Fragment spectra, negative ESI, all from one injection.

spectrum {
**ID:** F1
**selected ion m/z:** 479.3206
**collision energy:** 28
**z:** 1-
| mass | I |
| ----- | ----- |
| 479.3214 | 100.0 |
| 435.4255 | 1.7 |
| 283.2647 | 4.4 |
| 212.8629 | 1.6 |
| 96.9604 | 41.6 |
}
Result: C28H47O4S-; most likely C28H48O4S as [M-H]-. No structure assigned. Class: Steroids and steroid derivatives. Estimated probability 0.98. It comes off at 7.3 min.

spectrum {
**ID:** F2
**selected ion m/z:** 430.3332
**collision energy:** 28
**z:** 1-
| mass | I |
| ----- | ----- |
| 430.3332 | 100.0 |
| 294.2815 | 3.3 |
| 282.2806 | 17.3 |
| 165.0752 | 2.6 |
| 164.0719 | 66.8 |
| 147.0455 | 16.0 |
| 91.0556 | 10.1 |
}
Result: Ion formula C27H44NO3-; adduct and structure open. Estimated probability 1.00. It comes off at 7.3 min.

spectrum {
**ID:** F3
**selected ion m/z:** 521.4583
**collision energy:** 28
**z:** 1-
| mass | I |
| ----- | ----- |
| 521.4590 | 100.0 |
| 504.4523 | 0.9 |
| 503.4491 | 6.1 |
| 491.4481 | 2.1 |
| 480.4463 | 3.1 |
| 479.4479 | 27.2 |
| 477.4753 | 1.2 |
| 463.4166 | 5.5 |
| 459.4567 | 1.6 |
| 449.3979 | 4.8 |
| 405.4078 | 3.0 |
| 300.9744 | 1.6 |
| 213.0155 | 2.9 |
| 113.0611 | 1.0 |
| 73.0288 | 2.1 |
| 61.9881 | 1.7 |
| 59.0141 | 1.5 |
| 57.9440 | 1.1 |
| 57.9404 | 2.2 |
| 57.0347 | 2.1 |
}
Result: Ion formula C33H61O4-; adduct and structure open. Estimated probability 0.98. It comes off at 7.3 min.

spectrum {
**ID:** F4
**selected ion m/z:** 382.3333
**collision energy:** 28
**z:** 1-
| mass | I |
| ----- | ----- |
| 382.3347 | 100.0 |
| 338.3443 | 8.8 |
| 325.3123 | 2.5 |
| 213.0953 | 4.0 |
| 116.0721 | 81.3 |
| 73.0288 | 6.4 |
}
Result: C23H44NO3-; most likely C23H45NO3 as [M-H]-. No structure assigned. Class: Carboxylic acids and derivatives. Estimated probability 0.99. It comes off at 7.3 min.
Chance of each structure for C23H45NO3 [M-H]-: N-Stearoyl valine, CCCCCCCCCCCCCCCCCC(=O)NC(C(=O)O)C(C)C 0.45; 2-(octadecanoylamino)pentanoic acid, CCCCCCCCCCCCCCCCCC(=O)NC(CCC)C(=O)O 0.09; other 0.46

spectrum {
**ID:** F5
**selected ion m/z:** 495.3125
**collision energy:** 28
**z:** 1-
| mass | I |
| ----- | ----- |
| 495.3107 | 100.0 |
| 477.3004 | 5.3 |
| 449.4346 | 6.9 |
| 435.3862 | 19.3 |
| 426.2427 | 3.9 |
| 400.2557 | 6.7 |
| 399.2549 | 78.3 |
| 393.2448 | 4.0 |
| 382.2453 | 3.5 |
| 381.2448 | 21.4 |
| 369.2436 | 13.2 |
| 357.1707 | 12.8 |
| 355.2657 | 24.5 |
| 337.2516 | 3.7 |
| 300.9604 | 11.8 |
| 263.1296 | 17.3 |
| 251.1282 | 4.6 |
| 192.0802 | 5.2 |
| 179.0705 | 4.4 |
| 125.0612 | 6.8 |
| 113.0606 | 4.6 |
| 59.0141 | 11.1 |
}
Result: C31H43O5-; most likely C31H44O5 as [M-H]-. No structure assigned. Estimated probability 0.76. It comes off at 7.3 min.

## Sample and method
Sample origin: Mus musculus
Instrument: Thermo Q Exactive HF hybrid Orbitrap
Preparation in this study: Liver homogenised in PBS, SPLASH internal standards, Bligh-Dyer extraction, resuspended in methanol:chloroform 9:1; Vanquish UHPLC with Q Exactive HF, data-dependent acquisition, positive and negative ESI.
Material: liver
Medium: standard chow diet
Study: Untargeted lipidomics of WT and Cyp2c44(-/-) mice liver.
